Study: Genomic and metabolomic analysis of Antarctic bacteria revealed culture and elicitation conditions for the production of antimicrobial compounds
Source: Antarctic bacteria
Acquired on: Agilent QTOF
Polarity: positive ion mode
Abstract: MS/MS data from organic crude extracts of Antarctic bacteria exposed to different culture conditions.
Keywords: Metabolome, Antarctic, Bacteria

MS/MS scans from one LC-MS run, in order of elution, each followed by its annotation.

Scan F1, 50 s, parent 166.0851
1) 50.0133 ... 0.466
2) 51.0210 ... 0.379
3) 52.0299 ... 0.851
4) 53.0255 ... 0.387
5) 53.0394 ... 1.000 "C4H5+"
6) 54.0334 ... 0.873 "C3H4N+"
7) 55.9336 ... 0.137
8) 56.0500 ... 0.217 "C3H6N+"
9) 58.9940 ... 0.115
10) 65.0390 ... 0.399 "C5H5+"
11) 66.0325 ... 0.570 "C4H4N+"
12) 67.0369 ... 0.214
13) 77.0377 ... 0.575 "C6H5+"
14) 78.0378 ... 0.812
15) 79.0389 ... 0.039
16) 80.0518 ... 0.562
17) 94.0613 ... 0.369
18) 102.0307 ... 0.333
C9H12NO2+; most likely C9H11NO2 as [M+H]+. No structure assigned. Estimated probability 0.96.
Structure candidates for C9H11NO2 [M+H]+, most likely first: 0.38 4-Hydroxy-1-(3-pyridinyl)-1-butanone, O=C(CCCO)c1cccnc1; 0.03 2-ethenyl-5-(hydroxymethyl)-4-methylpyridin-3-ol, C=Cc1ncc(CO)c(C)c1O; 0.59 none of these

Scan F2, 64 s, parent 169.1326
1) 50.0167 ... 0.101
2) 51.0224 ... 0.200 "C4H3+"
3) 53.0373 ... 0.410 "C4H5+"
4) 56.0486 ... 0.143 "C3H6N+"
5) 62.0154 ... 0.274
6) 63.0226 ... 0.952 "C5H3+"
7) 65.0388 ... 0.476 "C5H5+"
8) 66.0424 ... 0.122
9) 68.0469 ... 0.341
10) 74.0112 ... 0.151
11) 77.0381 ... 0.754 "C6H5+"
12) 78.0422 ... 0.415
13) 79.0253 ... 0.059
14) 88.0261 ... 0.312
15) 89.0397 ... 1.000 "C7H5+"
16) 99.0185 ... 0.195
17) 102.0437 ... 0.224
18) 113.0367 ... 0.080
19) 114.0479 ... 0.098
20) 115.0547 ... 0.183
21) 128.0424 ... 0.275
Composition C9H17N2O+; not identified further. This ion alone may not settle the call. Estimated probability 0.97.

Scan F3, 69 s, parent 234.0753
1) 51.0227 ... 1.000 "C4H3+"
2) 52.0260 ... 0.023
3) 53.0278 ... 0.031
4) 55.0538 ... 0.034
5) 63.0212 ... 0.053 "C5H3+"
6) 65.0376 ... 0.113 "C5H5+"
7) 66.0396 ... 0.029
8) 75.0221 ... 0.031
9) 76.0267 ... 0.027
10) 77.0375 ... 0.474 "C6H5+"
11) 78.0403 ... 0.027
12) 79.0594 ... 0.021
13) 89.0386 ... 0.241 "C7H5+"
14) 101.0370 ... 0.045 "C8H5+"
15) 103.0527 ... 0.059 "C8H7+"
16) 105.0563 ... 0.023
17) 113.0393 ... 0.063 "C9H5+"
18) 115.0514 ... 0.098
19) 117.0548 ... 0.043
20) 118.0563 ... 0.024
21) 128.0465 ... 0.096
22) 130.0652 ... 0.023
23) 146.0744 ... 0.028
24) 151.0478 ... 0.029
25) 152.0496 ... 0.020
Composition C12H12NO4+; not identified further. Estimated probability 0.96.

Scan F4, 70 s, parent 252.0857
1) 50.0147 ... 0.113
2) 51.0217 ... 0.810 "C4H3+"
3) 55.0147 ... 0.113
4) 63.0227 ... 0.294 "C5H3+"
5) 65.0384 ... 0.209 "C5H5+"
6) 68.0261 ... 0.029
7) 73.0299 ... 0.045
8) 75.0226 ... 0.216
9) 76.0214 ... 0.113
10) 77.0373 ... 1.000 "C6H5+"
11) 78.0435 ... 0.100
12) 80.0489 ... 0.105 "C5H6N+"
13) 81.0615 ... 0.039
14) 89.0377 ... 0.490 "C7H5+"
15) 90.0479 ... 0.028
16) 91.0508 ... 0.254
17) 92.0572 ... 0.034
18) 95.0130 ... 0.044 "C5H3O2+"
19) 101.0487 ... 0.037
20) 102.0308 ... 0.039
21) 102.0451 ... 0.108
22) 104.0487 ... 0.098 "C7H6N+"
23) 105.0290 ... 0.107
24) 115.0522 ... 0.203
25) 116.0487 ... 0.208 "C8H6N+"
26) 118.0600 ... 0.073
27) 130.0595 ... 0.102
28) 140.0440 ... 0.085
29) 154.0618 ... 0.049
30) 156.0699 ... 0.051
31) 163.0493 ... 0.030
32) 180.0758 ... 0.056
33) 182.0811 ... 0.079 "C9H12NO3+"
34) 193.0760 ... 0.034
35) 206.0862 ... 0.026
Composition C12H14NO5+; not identified further. This ion alone may not settle the call. Estimated probability 0.93.

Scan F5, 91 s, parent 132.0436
1) 50.0147 ... 0.425
2) 51.0222 ... 1.000 "C4H3+"
3) 52.0294 ... 0.020
4) 53.0370 ... 0.027
5) 62.0139 ... 0.145
6) 65.0379 ... 0.034
7) 73.0076 ... 0.065
8) 74.0149 ... 0.181
9) 75.0259 ... 0.148
Composition C8H6NO+; not identified further. Estimated probability 0.99.

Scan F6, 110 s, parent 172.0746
1) 50.0146 ... 0.162
2) 51.0229 ... 1.000 "C4H3+"
3) 52.0236 ... 0.090
4) 61.0051 ... 0.053
5) 62.0152 ... 0.022
6) 63.0219 ... 0.079 "C5H3+"
7) 65.0375 ... 0.039
8) 74.0126 ... 0.033
9) 75.0228 ... 0.110
10) 76.0126 ... 0.037
11) 76.0243 ... 0.067
12) 77.0373 ... 0.155 "C6H5+"
13) 78.0340 ... 0.042 "C5H4N+"
14) 88.0293 ... 0.030
15) 102.0453 ... 0.075
16) 103.0495 ... 0.027
17) 115.0515 ... 0.026
Best ion formula, uncertain: C11H10NO+. Estimated probability 0.53.

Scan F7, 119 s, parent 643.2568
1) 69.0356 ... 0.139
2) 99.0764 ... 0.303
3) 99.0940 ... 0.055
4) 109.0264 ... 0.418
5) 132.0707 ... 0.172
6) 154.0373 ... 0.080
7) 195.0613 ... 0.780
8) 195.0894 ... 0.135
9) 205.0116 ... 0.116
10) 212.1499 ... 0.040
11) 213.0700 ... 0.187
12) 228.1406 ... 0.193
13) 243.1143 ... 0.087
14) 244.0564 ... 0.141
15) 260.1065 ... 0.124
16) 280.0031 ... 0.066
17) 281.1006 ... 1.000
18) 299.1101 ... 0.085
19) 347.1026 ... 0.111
No confident match or formula.

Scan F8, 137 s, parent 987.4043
1) 195.0620 ... 0.508 "C8H12NaO4+"
2) 196.0619 ... 0.030
3) 213.0735 ... 0.071
4) 281.0995 ... 1.000
5) 282.1001 ... 0.093
6) 299.1083 ... 0.080
7) 367.1353 ... 0.651
8) 368.1370 ... 0.125
9) 385.1429 ... 0.077
10) 453.1696 ... 0.307
11) 454.1714 ... 0.070
12) 471.1786 ... 0.067
13) 472.1796 ... 0.026
14) 539.2083 ... 0.100
15) 540.2017 ... 0.020
16) 541.2064 ... 0.021
17) 557.2180 ... 0.022
18) 625.2441 ... 0.055
19) 626.2435 ... 0.028
20) 711.2831 ... 0.027
C44H68NaO23+; most likely C44H68O23 as [M+Na]+. No structure assigned. Estimated probability 0.95.
Structure candidates for C44H68O23 [M+Na]+, most likely first: 0.22 CC(O)CC(=O)OC(C)CC(=O)OC(C)CC(=O)OC(C)CC(=O)OC(C)CC(=O)OC(C)CC(=O)OC(C)CC(=O)OC(C)CC(=O)OC(C)CC(=O)OC(C)CC(=O)OC(C)CC(=O)O (in silico); 0.78 none of these

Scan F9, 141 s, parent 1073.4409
1) 69.0313 ... 0.029
2) 156.0745 ... 0.024
3) 195.0610 ... 0.461 "C8H12NaO4+"
4) 196.0648 ... 0.040
5) 213.0730 ... 0.055
6) 281.0994 ... 0.984
7) 282.0998 ... 0.072
8) 283.0964 ... 0.035
9) 299.1071 ... 0.128
10) 300.1128 ... 0.051
11) 360.8740 ... 0.027
12) 367.1329 ... 1.000
13) 368.1339 ... 0.184
14) 369.1385 ... 0.045
15) 385.1416 ... 0.105
16) 386.1416 ... 0.035
17) 453.1696 ... 0.531
18) 454.1700 ... 0.162
19) 455.1802 ... 0.023
20) 471.1772 ... 0.142
21) 472.1809 ... 0.050
22) 539.2072 ... 0.355
23) 540.2058 ... 0.091
24) 541.2288 ... 0.034
25) 557.2140 ... 0.081
26) 558.2016 ... 0.067
27) 625.2450 ... 0.120
28) 626.2436 ... 0.036
29) 643.2387 ... 0.036
30) 643.2628 ... 0.037
31) 644.2437 ... 0.030
32) 711.2815 ... 0.060
33) 712.2792 ... 0.072
34) 729.2723 ... 0.042
35) 797.3065 ... 0.037
36) 817.3095 ... 0.022
C48H74NaO25+; most likely C48H74O25 as [M+Na]+. No structure assigned. Class: Carboxylic acids and derivatives. Estimated probability 0.90.
Structure candidates for C48H74O25 [M+Na]+, most likely first: 0.22 CC(O)CC(=O)OC(C)CC(=O)OC(C)CC(=O)OC(C)CC(=O)OC(C)CC(=O)OC(C)CC(=O)OC(C)CC(=O)OC(C)CC(=O)OC(C)CC(=O)OC(C)CC(=O)OC(C)CC(=O)OC(C)CC(=O)O (in silico); 0.78 none of these

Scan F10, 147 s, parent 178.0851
1) 51.0224 ... 1.000 "C4H3+"
2) 59.9896 ... 0.051
3) 62.0127 ... 0.177
4) 63.0215 ... 0.229 "C5H3+"
5) 64.0135 ... 0.028
6) 64.0292 ... 0.197
7) 65.0385 ... 0.547 "C5H5+"
8) 66.0457 ... 0.043
9) 75.0199 ... 0.068
10) 77.0375 ... 0.836 "C6H5+"
11) 78.0387 ... 0.043
12) 79.0549 ... 0.073 "C6H7+"
13) 80.0595 ... 0.112
14) 87.0227 ... 0.063
15) 89.0378 ... 0.656 "C7H5+"
16) 90.0409 ... 0.125
17) 91.0509 ... 0.192
18) 93.0556 ... 0.216
19) 108.1135 ... 0.071
20) 115.0570 ... 0.023
21) 117.0567 ... 0.203
22) 118.0665 ... 0.053
23) 119.0704 ... 0.052
24) 131.0721 ... 0.032
C10H12NO2+; most likely C10H11NO2 as [M+H]+. No structure assigned. Estimated probability 0.92.
